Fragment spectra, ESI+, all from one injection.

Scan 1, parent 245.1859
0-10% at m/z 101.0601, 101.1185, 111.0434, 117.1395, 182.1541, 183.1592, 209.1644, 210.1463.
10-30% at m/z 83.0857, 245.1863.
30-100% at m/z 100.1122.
C12H25N2O3+; most likely C12H24N2O3 as [M+H]+. No structure assigned. Retention 1.2 min.
Structure candidates for C12H24N2O3 [M+H]+, most likely first: 6-(6-aminohexylamino)-6-oxohexanoic acid, NCCCCCCNC(=O)CCCCC(=O)O (in silico) 22%; not listed 78%
Fragment ions: 245.1863 = precursor; 209.1644 = C12H21N2O+ (2 H2O lost); 182.1541 = C11H20NO+ (CH5NO2 lost); 101.0601 = C5H9O2+; 100.1122 = C6H14N+; 83.0857 = C6H11+

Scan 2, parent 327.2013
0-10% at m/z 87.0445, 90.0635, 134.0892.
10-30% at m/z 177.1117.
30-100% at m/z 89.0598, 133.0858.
Composition C14H31O8+; not identified further. Likely class: Organooxygen compounds. Retention 2.8 min.
Fragment ions: 177.1117 = C8H17O4+; 133.0858 = C6H13O3+; 89.0598 = C4H9O2+

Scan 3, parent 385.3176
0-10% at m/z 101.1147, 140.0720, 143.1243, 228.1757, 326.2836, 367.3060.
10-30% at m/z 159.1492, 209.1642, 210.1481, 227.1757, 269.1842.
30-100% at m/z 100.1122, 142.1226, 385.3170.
C20H41N4O3+; most likely C20H40N4O3 as [M+H]+. No structure assigned. Likely class: Carboxylic acids and derivatives. Retention 2.9 min.
Structure candidates for C20H40N4O3 [M+H]+, most likely first: CC(=O)NCCCCCCNC(=O)CCCCC(=O)NCCCCCCN (in silico) 19%; not listed 81%
Fragment ions: 385.3170 = precursor; 367.3060 = C20H39N4O2+ (H2O lost); 227.1757 = C12H23N2O2+; 210.1481 = C12H20NO2+; 209.1642 = C12H21N2O+; 159.1492 = C8H19N2O+; 142.1226 = C8H16NO+; 100.1122 = C6H14N+

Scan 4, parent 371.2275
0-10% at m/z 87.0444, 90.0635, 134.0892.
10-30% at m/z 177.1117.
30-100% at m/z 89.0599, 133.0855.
Composition C16H35O9+; not identified further. Likely class: Organooxygen compounds. Retention 3.0 min.
Fragment ions: 177.1117 = C8H17O4+; 133.0855 = C6H13O3+; 89.0599 = C4H9O2+

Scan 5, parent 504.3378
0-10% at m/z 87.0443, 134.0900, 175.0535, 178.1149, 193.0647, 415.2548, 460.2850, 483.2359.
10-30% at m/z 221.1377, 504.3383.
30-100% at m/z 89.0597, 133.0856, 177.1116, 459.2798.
C22H50NO11+; most likely C22H46O11 as [M+NH4]+. No structure assigned. Likely class: Organooxygen compounds. Retention 3.3 min.
Structure candidates for C22H46O11 [M+NH4]+, most likely first: CCOCCOCCOCCOCCOCCOCCOCCOCCOCCOCCO 43%; not listed 57%
Fragment ions: 504.3383 = precursor; 459.2798 = C20H43O11+ (C2H7N lost); 415.2548 = C18H39O10+ (C4H11NO lost); 221.1377 = C10H21O5+; 193.0647 = C14H9O+; 177.1116 = C8H17O4+; 133.0856 = C6H13O3+; 89.0597 = C4H9O2+; 87.0443 = C4H7O2+

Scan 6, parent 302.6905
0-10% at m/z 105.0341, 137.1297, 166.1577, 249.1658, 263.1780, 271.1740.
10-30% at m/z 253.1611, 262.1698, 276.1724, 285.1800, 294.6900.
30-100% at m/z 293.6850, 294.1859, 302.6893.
Unknown. Retention 3.8 min.

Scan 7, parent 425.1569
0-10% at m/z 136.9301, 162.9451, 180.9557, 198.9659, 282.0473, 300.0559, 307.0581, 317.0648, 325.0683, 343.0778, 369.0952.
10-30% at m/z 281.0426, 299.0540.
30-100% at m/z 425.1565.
Composition C22H26NaO7+; not identified further. Retention 4.4 min.
Fragment ions: 425.1565 = precursor; 369.0952 = C18H18NaO7+ (C4H8 lost); 343.0778 = C16H16NaO7+ (C6H10 lost); 325.0683 = C16H14NaO6+; 317.0648 = C16H13O7+; 307.0581 = C16H12NaO5+; 299.0540 = C16H11O6+; 281.0426 = C14H10NaO5+

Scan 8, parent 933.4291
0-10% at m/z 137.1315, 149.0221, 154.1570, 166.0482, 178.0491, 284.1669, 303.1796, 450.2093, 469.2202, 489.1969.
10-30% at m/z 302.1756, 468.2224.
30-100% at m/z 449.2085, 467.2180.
Composition C52H61N4O12+; not identified further. Retention 4.9 min.
Fragment ions: 467.2180 = C26H31N2O6+; 449.2085 = C14H33N4O12+; 302.1756 = C18H24NO3+; 178.0491 = C9H8NO3+; 137.1315 = C10H17+

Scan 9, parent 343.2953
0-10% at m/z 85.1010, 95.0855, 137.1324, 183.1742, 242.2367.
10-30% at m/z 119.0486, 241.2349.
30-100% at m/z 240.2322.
Composition C19H39N2O3+; not identified further. Likely class: Carboxylic acids and derivatives. Retention 5.3 min.
Fragment ions: 240.2322 = C15H30NO+; 183.1742 = C12H23O+; 119.0486 = C8H7O+

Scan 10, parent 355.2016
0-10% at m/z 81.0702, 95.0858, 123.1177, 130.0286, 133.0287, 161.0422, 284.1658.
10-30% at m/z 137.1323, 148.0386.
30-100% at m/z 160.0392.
Tentative composition C21H27N2O3+. Likely class: Isoindoles and derivatives. Retention 5.6 min.
Fragment ions: 160.0392 = C9H6NO2+; 148.0386 = C8H6NO2+; 137.1323 = C10H17+; 95.0858 = C7H11+

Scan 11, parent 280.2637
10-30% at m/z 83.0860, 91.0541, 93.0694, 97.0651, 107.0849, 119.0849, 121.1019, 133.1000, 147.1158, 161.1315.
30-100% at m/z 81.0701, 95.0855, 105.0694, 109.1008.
Composition C18H34NO+; not identified further. Likely class: Fatty Acyls. Retention 6.4 min.
Fragment ions: 147.1158 = C11H15+; 121.1019 = C9H13+; 119.0849 = C9H11+; 109.1008 = C8H13+; 107.0849 = C8H11+; 105.0694 = C8H9+; 97.0651 = C6H9O+; 95.0855 = C7H11+; 93.0694 = C7H9+; 91.0541 = C7H7+; 83.0860 = C6H11+; 81.0701 = C6H9+

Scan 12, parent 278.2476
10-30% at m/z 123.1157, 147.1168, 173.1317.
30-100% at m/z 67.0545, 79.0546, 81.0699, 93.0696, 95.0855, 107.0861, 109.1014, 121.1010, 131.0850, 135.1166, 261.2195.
Composition C18H32NO+; not identified further. Retention 7.1 min.
Fragment ions: 147.1168 = C11H15+; 135.1166 = C10H15+; 131.0850 = C10H11+; 121.1010 = C9H13+; 109.1014 = C8H13+; 107.0861 = C8H11+; 95.0855 = C7H11+; 93.0696 = C7H9+; 81.0699 = C6H9+; 79.0546 = C6H7+; 67.0545 = C5H7+

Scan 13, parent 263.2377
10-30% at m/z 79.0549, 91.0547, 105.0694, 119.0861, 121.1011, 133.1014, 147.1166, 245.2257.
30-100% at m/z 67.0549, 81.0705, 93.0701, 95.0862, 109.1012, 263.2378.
Composition C18H31O+; not identified further. Likely class: Fatty Acyls. Retention 7.5 min.
Fragment ions: 263.2378 = precursor; 245.2257 = C18H29+ (H2O lost); 147.1166 = C11H15+; 133.1014 = C10H13+; 121.1011 = C9H13+; 119.0861 = C9H11+; 109.1012 = C8H13+; 105.0694 = C8H9+; 95.0862 = C7H11+; 93.0701 = C7H9+; 91.0547 = C7H7+; 81.0705 = C6H9+; 79.0549 = C6H7+; 67.0549 = C5H7+

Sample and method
Source given for the study: Marine Sediment
Mass spectrometer: impact
Study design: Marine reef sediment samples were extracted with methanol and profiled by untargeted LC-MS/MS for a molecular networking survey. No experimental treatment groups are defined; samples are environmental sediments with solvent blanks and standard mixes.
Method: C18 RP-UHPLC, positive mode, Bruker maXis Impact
Material: marine reef sediment
Extract: 50% methanol
Study: SEED Sediment Samples Dec 2018
